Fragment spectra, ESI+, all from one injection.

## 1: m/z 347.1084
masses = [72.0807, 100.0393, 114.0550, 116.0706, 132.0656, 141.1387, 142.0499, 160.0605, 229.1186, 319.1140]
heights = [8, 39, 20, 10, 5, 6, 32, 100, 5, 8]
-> Tentative composition C13H19N2O9+. Estimated probability 0.56. Observed at 53 s.
Assigned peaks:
m/z 72.0807 C4H10N+
m/z 100.0393 C4H6NO2+
m/z 114.0550 C5H8NO2+
m/z 116.0706 C5H10NO2+
m/z 132.0656 C5H10NO3+
m/z 142.0499 C6H8NO3+
m/z 160.0605 C6H10NO4+
m/z 229.1186 C10H17N2O4+
m/z 319.1140 C12H19N2O8+ (CO lost)

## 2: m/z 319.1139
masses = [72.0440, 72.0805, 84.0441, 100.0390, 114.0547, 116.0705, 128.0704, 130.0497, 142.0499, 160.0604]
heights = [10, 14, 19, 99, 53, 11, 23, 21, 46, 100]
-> Composition C12H19N2O8+; not identified further. Class: Carboxylic acids and derivatives. Estimated probability 1.00. Observed at 54 s.
Assigned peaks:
m/z 72.0440 C3H6NO+
m/z 72.0805 C4H10N+
m/z 84.0441 C4H6NO+
m/z 100.0390 C4H6NO2+
m/z 114.0547 C5H8NO2+
m/z 116.0705 C5H10NO2+
m/z 128.0704 C6H10NO2+
m/z 130.0497 C5H8NO3+
m/z 142.0499 C6H8NO3+
m/z 160.0604 C6H10NO4+

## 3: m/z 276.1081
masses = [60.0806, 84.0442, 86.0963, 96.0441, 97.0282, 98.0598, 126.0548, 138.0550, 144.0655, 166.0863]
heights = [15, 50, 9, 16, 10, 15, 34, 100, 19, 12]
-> Composition C11H18NO7+; not identified further. Estimated probability 0.99. Observed at 55 s.
Assigned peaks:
m/z 60.0806 C3H10N+
m/z 84.0442 C4H6NO+
m/z 86.0963 C5H12N+
m/z 96.0441 C5H6NO+
m/z 97.0282 C5H5O2+
m/z 98.0598 C5H8NO+
m/z 126.0548 C6H8NO2+
m/z 138.0550 C7H8NO2+
m/z 144.0655 C6H10NO3+
m/z 166.0863 C9H12NO2+

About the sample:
Source: Amycolatopsis japonicum
Instrument: Orbitrap ID-X
Preparation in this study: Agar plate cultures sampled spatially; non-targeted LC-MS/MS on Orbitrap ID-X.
Setting: agar plate
Title: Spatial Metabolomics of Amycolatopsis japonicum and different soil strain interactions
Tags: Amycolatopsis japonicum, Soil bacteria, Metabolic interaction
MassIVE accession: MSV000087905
